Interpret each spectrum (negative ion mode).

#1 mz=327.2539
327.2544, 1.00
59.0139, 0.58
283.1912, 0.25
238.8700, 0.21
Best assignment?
Main product ions: 283.1912 C16H27O4-, 59.0139 C2H3O2-. Composition C19H35O4-; not identified further. Observed at 4.8 min. CE 30.

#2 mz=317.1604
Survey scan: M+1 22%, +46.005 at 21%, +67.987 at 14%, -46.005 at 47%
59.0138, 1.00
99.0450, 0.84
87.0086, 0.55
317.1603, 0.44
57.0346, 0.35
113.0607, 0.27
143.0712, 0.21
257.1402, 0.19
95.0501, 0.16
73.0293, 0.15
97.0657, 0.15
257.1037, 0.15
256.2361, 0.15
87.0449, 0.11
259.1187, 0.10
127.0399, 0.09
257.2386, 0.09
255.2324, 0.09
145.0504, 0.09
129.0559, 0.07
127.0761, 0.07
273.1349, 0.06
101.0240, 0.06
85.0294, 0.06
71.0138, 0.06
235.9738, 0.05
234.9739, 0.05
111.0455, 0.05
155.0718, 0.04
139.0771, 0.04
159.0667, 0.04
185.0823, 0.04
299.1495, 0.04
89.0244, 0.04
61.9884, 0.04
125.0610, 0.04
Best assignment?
Assigned ions: 143.0712 C7H11O3-, 113.0607 C6H9O2-, 99.0450 C5H7O2-, 87.0086 C3H3O3-, 59.0138 C2H3O2-, 57.0346 C3H5O-. Best ion formula, uncertain: C15H25O7-. Observed at 4.8 min. CE 30.

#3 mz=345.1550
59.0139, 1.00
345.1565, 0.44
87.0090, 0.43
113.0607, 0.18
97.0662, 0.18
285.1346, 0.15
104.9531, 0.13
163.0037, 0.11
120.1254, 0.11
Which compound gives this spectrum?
Peaks explained: 113.0607 C6H9O2-, 97.0662 C6H9O-, 87.0090 C3H3O3-, 59.0139 C2H3O2-. Composition C16H25O8-; not identified further. Observed at 4.8 min. CE 30.

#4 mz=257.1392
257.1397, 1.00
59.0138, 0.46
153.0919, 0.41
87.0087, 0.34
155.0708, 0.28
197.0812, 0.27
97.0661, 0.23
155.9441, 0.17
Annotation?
Main product ions: 197.0812 C10H13O4-, 155.0708 C8H11O3-, 153.0919 C9H13O2-, 97.0661 C6H9O-, 87.0087 C3H3O3-, 59.0138 C2H3O2-. Composition C13H21O5-; not identified further. Observed at 4.8 min. CE 30.

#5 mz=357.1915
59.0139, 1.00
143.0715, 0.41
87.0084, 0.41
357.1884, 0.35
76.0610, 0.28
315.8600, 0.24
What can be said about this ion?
Fragment formulas: 143.0715 C7H11O3-, 87.0084 C3H3O3-, 59.0139 C2H3O2-. Composition C18H29O7-; not identified further. Observed at 4.8 min. CE 30.

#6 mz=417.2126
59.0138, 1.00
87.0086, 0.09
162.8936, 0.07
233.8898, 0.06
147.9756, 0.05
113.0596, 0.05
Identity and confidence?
Assigned ions: 87.0086 C3H3O3-, 59.0138 C2H3O2-. Composition C20H33O9-; not identified further. Observed at 4.8 min. CE 30.

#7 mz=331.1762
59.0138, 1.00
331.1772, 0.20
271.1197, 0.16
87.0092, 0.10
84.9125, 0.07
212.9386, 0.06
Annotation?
Peaks explained: 87.0092 C3H3O3-, 59.0138 C2H3O2-. Composition C16H27O7-; not identified further. Observed at 4.8 min. CE 30.

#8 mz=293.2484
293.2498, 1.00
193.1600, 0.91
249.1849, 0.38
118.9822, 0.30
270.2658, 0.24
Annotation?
Assigned ions: 249.1849 C16H25O2-, 193.1600 C13H21O-. Composition C19H33O2-; not identified further. Observed at 4.8 min. CE 30.

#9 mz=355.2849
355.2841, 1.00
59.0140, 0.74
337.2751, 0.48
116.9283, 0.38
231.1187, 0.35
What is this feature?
Main product ions: 337.2751 C21H37O3-, 59.0140 C2H3O2-. Composition C21H39O4-; not identified further. Observed at 4.8 min. CE 30.

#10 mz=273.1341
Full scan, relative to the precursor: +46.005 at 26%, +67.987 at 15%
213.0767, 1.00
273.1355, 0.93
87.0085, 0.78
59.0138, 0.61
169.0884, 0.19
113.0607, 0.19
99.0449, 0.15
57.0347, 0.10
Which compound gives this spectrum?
Main product ions: 213.0767 C10H13O5-, 87.0085 C3H3O3-. Composition C13H21O6-; not identified further. Observed at 4.9 min. CE 30.

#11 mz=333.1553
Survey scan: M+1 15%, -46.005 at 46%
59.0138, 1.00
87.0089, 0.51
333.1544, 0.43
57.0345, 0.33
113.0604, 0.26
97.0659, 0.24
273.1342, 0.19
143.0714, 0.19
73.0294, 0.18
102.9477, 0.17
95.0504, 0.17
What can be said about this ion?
Peaks explained: 273.1342 C13H21O6-, 113.0604 C6H9O2-, 97.0659 C6H9O-, 87.0089 C3H3O3-, 59.0138 C2H3O2-, 57.0345 C3H5O-. Composition C15H25O8-; not identified further. Observed at 4.9 min. CE 30.

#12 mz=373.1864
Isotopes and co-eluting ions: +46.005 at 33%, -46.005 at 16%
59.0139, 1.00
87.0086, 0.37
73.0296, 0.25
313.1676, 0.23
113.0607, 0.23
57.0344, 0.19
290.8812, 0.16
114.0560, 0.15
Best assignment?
Assigned ions: 87.0086 C3H3O3-, 73.0296 C3H5O2-, 59.0139 C2H3O2-. Composition C18H29O8-; not identified further. Observed at 4.9 min. CE 30.

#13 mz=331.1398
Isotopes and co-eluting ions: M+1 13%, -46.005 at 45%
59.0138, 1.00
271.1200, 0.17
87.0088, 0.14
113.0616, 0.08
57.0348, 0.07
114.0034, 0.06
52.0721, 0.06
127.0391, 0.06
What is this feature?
Main product ions: 113.0616 C6H9O2-, 87.0088 C3H3O3-, 59.0138 C2H3O2-, 57.0348 C3H5O-. Composition C15H23O8-; not identified further. Observed at 4.9 min. CE 30.

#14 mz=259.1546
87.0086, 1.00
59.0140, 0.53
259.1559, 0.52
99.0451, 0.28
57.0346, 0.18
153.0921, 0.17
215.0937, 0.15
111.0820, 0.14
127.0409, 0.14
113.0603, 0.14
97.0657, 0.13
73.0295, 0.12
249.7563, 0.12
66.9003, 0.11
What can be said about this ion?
Fragments: 99.0451 C5H7O2-, 87.0086 C3H3O3-, 59.0140 C2H3O2-, 57.0346 C3H5O-. Composition C13H23O5-; not identified further. Observed at 4.9 min. CE 30.

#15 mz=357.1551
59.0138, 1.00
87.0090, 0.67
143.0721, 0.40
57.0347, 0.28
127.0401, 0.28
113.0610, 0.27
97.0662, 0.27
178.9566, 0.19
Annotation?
Composition C17H25O8-; not identified further. Observed at 4.9 min. CE 30.

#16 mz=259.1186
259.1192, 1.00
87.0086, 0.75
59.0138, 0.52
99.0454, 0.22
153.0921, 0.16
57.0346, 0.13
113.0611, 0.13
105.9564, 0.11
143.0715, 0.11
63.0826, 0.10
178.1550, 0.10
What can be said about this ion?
Fragment formulas: 87.0086 C3H3O3-, 59.0138 C2H3O2-. Composition C12H19O6-; not identified further. Observed at 4.9 min. CE 30.

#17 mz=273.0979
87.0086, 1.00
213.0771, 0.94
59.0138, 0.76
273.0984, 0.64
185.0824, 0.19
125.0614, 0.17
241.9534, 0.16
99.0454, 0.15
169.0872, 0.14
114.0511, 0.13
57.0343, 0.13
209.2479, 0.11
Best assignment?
Main product ions: 213.0771 C10H13O5-, 87.0086 C3H3O3-, 59.0138 C2H3O2-. Composition C12H17O7-; not identified further. Observed at 4.9 min. CE 30.

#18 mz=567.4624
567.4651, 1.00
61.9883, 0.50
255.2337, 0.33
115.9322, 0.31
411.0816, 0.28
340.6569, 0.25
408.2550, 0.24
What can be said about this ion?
No confident match or formula. Observed at 4.9 min. CE 30.

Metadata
Organism: Caenorhabditis elegans
MS platform: Thermo Orbitrap ID-X Tribrid
Preparation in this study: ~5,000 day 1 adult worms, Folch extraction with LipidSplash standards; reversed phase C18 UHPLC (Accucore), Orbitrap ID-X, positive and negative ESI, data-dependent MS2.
Sample metadata: time: day 1 adult; genotype: osm-8(dr170) ptr-23(dr180) double mutant; method: negative mode lipidomics, C18; material: whole worms (day 1 adults); medium: NGM plates with OP50, 51 mM NaCl
Study: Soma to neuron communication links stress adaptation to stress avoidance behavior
